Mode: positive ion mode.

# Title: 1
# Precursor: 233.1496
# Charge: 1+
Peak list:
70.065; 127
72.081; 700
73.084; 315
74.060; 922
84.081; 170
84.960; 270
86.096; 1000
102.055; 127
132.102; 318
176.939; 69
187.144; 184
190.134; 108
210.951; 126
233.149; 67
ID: Fragments: 86.096 C5H12N+, 74.060 C3H8NO+. Ion formula C10H21N2O4+; adduct and structure open. Class: Carboxylic acids and derivatives. Retention 1.2 min.

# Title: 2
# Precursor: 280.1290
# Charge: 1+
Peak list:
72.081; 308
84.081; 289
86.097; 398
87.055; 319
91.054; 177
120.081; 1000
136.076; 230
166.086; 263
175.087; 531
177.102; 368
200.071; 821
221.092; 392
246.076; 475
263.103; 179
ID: Marker ions: 120.081 phenylalanine immonium. C13H17N3O4, [M+H]+: asparaginyl-phenylalanine or an isomer (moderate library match). c1cccc(CC(NC(=O)C(N)CC(N)=O)C(=O)O)c1. (Organic acids and derivatives / Carboxylic acids and derivatives). Retention 0.7 min.

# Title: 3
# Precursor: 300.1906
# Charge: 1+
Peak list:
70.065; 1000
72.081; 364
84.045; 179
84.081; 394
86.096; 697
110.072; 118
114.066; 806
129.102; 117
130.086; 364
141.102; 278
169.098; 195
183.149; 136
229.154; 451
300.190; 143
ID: Assigned ions: 114.066 C4H8N3O+, 70.065 C4H8N+. Likely formula C14H25N3O4 ([M+H]+, ion C14H26N3O4+). Retention 1.1 min.
Ranked candidates for C14H25N3O4 [M+H]+: Ala-Ile-Pro, CCC(C)C(NC(=O)C(C)N)C(=O)N1CCCC1C(=O)O 14%; none of these 86%

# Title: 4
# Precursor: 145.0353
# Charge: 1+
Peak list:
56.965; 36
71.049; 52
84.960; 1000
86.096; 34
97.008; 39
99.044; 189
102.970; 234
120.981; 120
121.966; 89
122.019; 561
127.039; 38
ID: Unassigned. Retention 1.2 min.

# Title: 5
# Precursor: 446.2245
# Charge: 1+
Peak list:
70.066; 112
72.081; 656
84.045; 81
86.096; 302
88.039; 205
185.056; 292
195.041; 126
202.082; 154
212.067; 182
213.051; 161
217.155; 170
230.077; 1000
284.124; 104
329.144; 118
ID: Fragment formulas: 230.077 C8H12N3O5+, 72.081 C4H10N+. Likely formula C18H31N5O8 ([M+H]+, ion C18H32N5O8+). Class: Polypeptides. Retention 0.9 min.
Ranked candidates for C18H31N5O8 [M+H]+: CC(C)C(NC(=O)C(NC(=O)C(CC(N)=O)NC(=O)C(N)CC(=O)O)C(C)C)C(=O)O (in silico) 18%; none of these 82%

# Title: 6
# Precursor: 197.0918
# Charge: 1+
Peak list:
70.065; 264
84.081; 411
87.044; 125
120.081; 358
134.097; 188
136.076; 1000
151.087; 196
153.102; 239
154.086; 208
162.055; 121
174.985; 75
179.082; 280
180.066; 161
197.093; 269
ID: Fragments: 179.082 C9H11N2O2+, 153.102 C8H13N2O+, 136.076 C8H10NO+, 120.081 C8H10N+, 84.081 C5H10N+, 70.065 C4H8N+. Ion formula C9H13N2O3+; adduct and structure open. Retention 0.8 min.

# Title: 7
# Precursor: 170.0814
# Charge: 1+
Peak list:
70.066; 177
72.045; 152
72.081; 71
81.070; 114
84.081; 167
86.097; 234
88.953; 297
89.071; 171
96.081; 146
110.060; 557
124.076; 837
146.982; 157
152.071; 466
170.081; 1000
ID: Assigned ions: 152.071 C8H10NO2+, 124.076 C7H10NO+, 110.060 C6H8NO+. Likely formula C8H11NO3 ([M+H]+, ion C8H12NO3+). Retention 0.7 min.

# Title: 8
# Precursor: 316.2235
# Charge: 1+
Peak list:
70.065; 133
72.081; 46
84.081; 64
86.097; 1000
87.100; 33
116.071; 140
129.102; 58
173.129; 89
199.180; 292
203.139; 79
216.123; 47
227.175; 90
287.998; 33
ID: Main product ions: 199.180 C11H23N2O+, 86.097 C5H12N+. Likely formula C15H29N3O4 ([M+H]+, ion C15H30N3O4+). Retention 1.6 min.

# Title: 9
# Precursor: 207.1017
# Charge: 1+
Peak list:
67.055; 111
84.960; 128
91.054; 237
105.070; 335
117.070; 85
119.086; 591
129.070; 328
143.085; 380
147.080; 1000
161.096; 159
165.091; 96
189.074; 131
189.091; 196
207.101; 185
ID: Ion formula C12H15O3+; adduct and structure open. Retention 1.2 min.
Ranked candidates for C12H14O3 [M+H]+: CC(=O)C=CC=CC=CC1CCC(=O)O1 (in silico) 6%; 1,5,5a,6,7,8a,9,9a-octahydroazuleno[6,7-b]furan-2,8-dione, O=C1CC2CC3C(=O)CCC3CC=C2O1 6%; none of these 88%

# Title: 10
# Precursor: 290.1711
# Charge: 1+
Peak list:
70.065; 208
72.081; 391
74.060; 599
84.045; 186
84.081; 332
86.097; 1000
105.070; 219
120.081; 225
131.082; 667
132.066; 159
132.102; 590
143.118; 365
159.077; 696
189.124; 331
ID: Peaks explained: 159.077 C6H11N2O3+, 86.097 C5H12N+. Likely formula C12H23N3O5 ([M+H]+, ion C12H24N3O5+). Class: Carboxylic acids and derivatives. Retention 1.0 min.
Ranked candidates for C12H23N3O5 [M+H]+: Thr-Gly-Leu, CC(C)CC(NC(=O)CNC(=O)C(N)C(C)O)C(=O)O 29%; Thr-Gly-Ile, CCC(C)C(NC(=O)CNC(=O)C(N)C(C)O)C(=O)O 13%; none of these 58%

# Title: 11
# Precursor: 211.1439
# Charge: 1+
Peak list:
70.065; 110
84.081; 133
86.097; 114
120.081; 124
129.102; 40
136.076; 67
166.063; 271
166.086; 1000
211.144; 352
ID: Peaks explained: 166.086 C9H12NO2+, 120.081 C8H10N+, 86.097 C5H12N+, 84.081 C5H10N+. Ion formula C11H19N2O2+; adduct and structure open. Retention 1.0 min.

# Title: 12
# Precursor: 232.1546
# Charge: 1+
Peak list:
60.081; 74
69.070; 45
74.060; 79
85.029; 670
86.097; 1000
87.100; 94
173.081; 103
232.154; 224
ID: Fragment formulas: 86.097 C5H12N+, 85.029 C4H5O2+. Lipid: CAR 4:0 (C11H21NO4, [M+H]+). Retention 0.7 min.

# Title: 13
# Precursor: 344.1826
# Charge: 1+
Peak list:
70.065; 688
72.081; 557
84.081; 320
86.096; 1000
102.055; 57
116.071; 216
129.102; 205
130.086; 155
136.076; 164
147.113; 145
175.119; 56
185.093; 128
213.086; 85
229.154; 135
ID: Fragments: 86.096 C5H12N+, 70.065 C4H8N+. Likely formula C15H25N3O6 ([M+H]+, ion C15H26N3O6+). Retention 1.1 min.

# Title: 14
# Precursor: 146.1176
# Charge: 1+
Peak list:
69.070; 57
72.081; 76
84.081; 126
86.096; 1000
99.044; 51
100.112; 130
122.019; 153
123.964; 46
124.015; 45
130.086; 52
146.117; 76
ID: Assigned ions: 100.112 C6H14N+, 86.096 C5H12N+. Ion formula C7H16NO2+; adduct and structure open. Class: Carboxylic acids and derivatives. Retention 0.7 min.

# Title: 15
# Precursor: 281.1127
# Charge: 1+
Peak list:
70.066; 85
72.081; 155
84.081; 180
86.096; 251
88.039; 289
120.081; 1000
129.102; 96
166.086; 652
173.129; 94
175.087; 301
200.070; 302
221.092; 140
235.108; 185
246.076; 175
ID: Fragments: 200.070 C12H10NO2+, 166.086 C9H12NO2+, 120.081 C8H10N+. C13H16N2O5, [M+H]+: Asp-Phe or an isomer (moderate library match). NC(CC(=O)O)C(=O)NC(Cc1ccccc1)C(=O)O. Class: Organic acids and derivatives > Carboxylic acids and derivatives. Retention 0.9 min.

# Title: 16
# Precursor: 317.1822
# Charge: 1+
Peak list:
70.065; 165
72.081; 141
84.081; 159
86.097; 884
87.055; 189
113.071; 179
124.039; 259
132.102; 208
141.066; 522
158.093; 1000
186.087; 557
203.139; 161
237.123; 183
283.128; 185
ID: Peaks explained: 186.087 C7H12N3O3+, 158.093 C6H12N3O2+, 141.066 C6H9N2O2+, 132.102 C6H14NO2+, 124.039 C6H6NO2+, 86.097 C5H12N+. Likely formula C13H24N4O5 ([M+H]+, ion C13H25N4O5+). Class: Polypeptides. Retention 0.7 min.
Ranked candidates for C13H24N4O5 [M+H]+: Asn-Ala-Ile, CCC(C)C(NC(=O)C(C)NC(=O)C(N)CC(N)=O)C(=O)O 11%; Asn-Ala-Leu, CC(C)CC(NC(=O)C(C)NC(=O)C(N)CC(N)=O)C(=O)O 11%; none of these 78%

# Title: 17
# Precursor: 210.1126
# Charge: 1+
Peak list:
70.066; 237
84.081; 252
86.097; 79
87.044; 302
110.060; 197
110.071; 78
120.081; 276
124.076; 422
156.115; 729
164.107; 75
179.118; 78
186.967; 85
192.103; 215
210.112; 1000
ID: Main product ions: 124.076 C7H10NO+, 87.044 C4H7O2+. Ion formula C11H16NO3+; adduct and structure open. Retention 0.8 min.

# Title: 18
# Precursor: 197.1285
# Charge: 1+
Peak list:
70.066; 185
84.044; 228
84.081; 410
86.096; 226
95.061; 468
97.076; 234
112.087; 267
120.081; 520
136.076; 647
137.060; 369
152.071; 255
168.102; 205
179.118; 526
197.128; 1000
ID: Peaks explained: 179.118 C10H15N2O+, 136.076 C8H10NO+, 120.081 C8H10N+, 95.061 C5H7N2+. Ion formula C10H17N2O2+; adduct and structure open. Retention 0.6 min.

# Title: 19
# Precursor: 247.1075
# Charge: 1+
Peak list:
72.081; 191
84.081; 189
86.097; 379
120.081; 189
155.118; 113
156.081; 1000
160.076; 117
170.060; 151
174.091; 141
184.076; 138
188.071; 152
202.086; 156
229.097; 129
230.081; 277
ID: Assigned ions: 230.081 C13H12NO3+, 156.081 C11H10N+. Likely formula C13H14N2O3 ([M+H]+, ion C13H15N2O3+). Retention 1.3 min.
Ranked candidates for C13H14N2O3 [M+H]+: O=C(O)C1Cc2c([nH]c3ccccc23)C(CO)N1 43%; 2-amino-5-(1H-indol-3-yl)-4-oxopentanoic acid, NC(CC(=O)Cc1c[nH]c2ccccc12)C(=O)O 4%; none of these 53%

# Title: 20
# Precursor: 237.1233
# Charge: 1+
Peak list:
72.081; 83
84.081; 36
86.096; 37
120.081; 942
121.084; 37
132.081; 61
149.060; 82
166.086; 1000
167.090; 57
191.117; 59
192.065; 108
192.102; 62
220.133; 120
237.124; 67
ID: Peaks explained: 192.065 C10H10NO3+, 166.086 C9H12NO2+, 120.081 C8H10N+, 72.081 C4H10N+. Ion formula C12H17N2O3+; adduct and structure open. Class: Carboxylic acids and derivatives. Retention 0.9 min.
Ranked candidates for C12H16N2O3 [M+H]+: Ala-phe, CC(N)C(=O)NC(Cc1ccccc1)C(=O)O 29%; 2-(ethylcarbamoylamino)-3-phenylpropanoic acid, CCNC(=O)NC(Cc1ccccc1)C(=O)O 8%; beta-Ala-Phe, NCCC(=O)NC(Cc1ccccc1)C(=O)O 3%; none of these 60%

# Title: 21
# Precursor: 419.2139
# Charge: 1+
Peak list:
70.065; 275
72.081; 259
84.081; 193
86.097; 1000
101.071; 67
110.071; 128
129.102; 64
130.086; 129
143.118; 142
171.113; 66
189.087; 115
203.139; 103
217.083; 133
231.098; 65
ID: Assigned ions: 86.097 C5H12N+, 72.081 C4H10N+, 70.065 C4H8N+. Likely formula C17H30N4O8 ([M+H]+, ion C17H31N4O8+). Retention 0.7 min.

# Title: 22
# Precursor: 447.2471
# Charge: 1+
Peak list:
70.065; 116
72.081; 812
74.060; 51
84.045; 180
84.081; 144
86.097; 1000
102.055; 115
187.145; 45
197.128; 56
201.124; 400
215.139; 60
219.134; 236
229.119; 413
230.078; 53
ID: Main product ions: 86.097 C5H12N+, 72.081 C4H10N+. Likely formula C19H34N4O8 ([M+H]+, ion C19H35N4O8+). Class: Polypeptides. Retention 1.1 min.
Ranked candidates for C19H34N4O8 [M+H]+: CCC(C)C(NC(=O)C(CCC(=O)O)NC(=O)C(N)C(C)C)C(=O)NC(CO)C(=O)O (in silico) 16%; none of these 84%

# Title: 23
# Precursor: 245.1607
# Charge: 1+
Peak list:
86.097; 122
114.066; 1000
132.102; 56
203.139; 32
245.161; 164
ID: Peaks explained: 132.102 C6H14NO2+, 114.066 C4H8N3O+, 86.097 C5H12N+. Likely formula C10H20N4O3 ([M+H]+, ion C10H21N4O3+). Class: Carboxylic acids and derivatives. Retention 0.9 min.
Ranked candidates for C10H20N4O3 [M+H]+: CCC(C)C(NC(=O)CN(C)C(=N)N)C(=O)O 11%; CC(C)CC(NC(=O)CN(C)C(=N)N)C(=O)O 10%; none of these 79%

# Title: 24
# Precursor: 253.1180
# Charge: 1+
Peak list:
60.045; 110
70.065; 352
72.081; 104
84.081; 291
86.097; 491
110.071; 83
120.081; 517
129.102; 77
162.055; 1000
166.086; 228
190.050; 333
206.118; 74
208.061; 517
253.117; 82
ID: Fragments: 162.055 C9H8NO2+, 120.081 C8H10N+. Ion formula C12H17N2O4+; adduct and structure open. Retention 1.5 min.

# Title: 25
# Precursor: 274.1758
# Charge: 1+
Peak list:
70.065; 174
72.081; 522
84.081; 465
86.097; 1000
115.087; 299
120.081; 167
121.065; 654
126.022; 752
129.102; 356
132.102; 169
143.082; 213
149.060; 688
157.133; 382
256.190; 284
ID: Fragments: 149.060 C9H9O2+, 121.065 C8H9O+, 86.097 C5H12N+. Likely formula C12H23N3O4 ([M+H]+, ion C12H24N3O4+). Retention 1.0 min.

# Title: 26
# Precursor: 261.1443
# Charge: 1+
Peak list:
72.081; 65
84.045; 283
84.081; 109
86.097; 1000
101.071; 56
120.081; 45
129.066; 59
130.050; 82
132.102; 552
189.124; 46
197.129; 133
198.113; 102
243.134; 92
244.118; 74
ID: The precursor loses C5H7NO3 (pyroglutamic acid) to 132.102. Marker ions: 86.097 leucine/isoleucine immonium. C11H20N2O5, [M+H]+: gamma-Glutamylleucine or an isomer (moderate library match). CC(C)CC(NC(=O)CCC(N)C(=O)O)C(=O)O. Class: Organic acids and derivatives / Carboxylic acids and derivatives. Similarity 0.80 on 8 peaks. Retention 0.9 min.

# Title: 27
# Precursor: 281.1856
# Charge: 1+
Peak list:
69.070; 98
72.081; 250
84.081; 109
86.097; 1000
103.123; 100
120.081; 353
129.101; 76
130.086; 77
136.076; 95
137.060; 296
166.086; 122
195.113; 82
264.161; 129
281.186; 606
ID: Likely formula C15H24N2O3 ([M+H]+, ion C15H25N2O3+). Retention 1.1 min.
Ranked candidates for C15H24N2O3 [M+H]+: COc1cc(CCC(=O)NCCCCCN)ccc1O (in silico) 19%; none of these 81%

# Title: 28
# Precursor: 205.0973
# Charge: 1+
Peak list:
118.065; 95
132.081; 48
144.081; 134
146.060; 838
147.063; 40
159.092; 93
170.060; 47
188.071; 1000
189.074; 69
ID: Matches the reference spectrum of Tryptophan. Formula C11H12N2O2, ion [M+H]+, structure NC(Cc1c[nH]c2ccccc12)C(=O)O. The isomer O=C(O)CNCc1c[nH]c2ccccc12 fits about as well. (Indoles and derivatives). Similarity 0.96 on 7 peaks. Retention 0.8 min.

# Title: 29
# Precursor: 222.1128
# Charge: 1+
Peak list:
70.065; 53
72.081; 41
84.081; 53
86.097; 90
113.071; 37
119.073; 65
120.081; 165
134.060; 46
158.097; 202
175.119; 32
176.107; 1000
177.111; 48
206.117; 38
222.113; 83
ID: Fragments: 176.107 C11H14NO+, 158.097 C11H12N+, 120.081 C8H10N+, 86.097 C5H12N+. Likely formula C12H15NO3 ([M+H]+, ion C12H16NO3+). Retention 0.7 min.
Ranked candidates for C12H15NO3 [M+H]+: 3-phenyl-2-(propanoylamino)propanoic acid, CCC(=O)NC(Cc1ccccc1)C(=O)O 7%; 2-(2-oxopropylamino)-3-phenylpropanoic acid, CC(=O)CNC(Cc1ccccc1)C(=O)O 4%; none of these 89%

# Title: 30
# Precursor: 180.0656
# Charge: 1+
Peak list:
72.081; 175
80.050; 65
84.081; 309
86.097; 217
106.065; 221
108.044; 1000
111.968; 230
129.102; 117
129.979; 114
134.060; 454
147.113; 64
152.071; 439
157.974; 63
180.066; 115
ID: Peaks explained: 152.071 C8H10NO2+, 134.060 C8H8NO+, 108.044 C6H6NO+, 106.065 C7H8N+. Ion formula C9H10NO3+; adduct and structure open. Retention 1.1 min.
Ranked candidates: 2-[2-formyl-5-(hydroxymethyl)pyrrol-1-yl]propanoic acid, CC(C(=O)O)n1c(C=O)ccc1CO as [M+H-H2O]+ (in silico) 8%; CC1C(=O)OCc2ccc(C=O)n21 as [M+H]+ 4%; none of these 88%
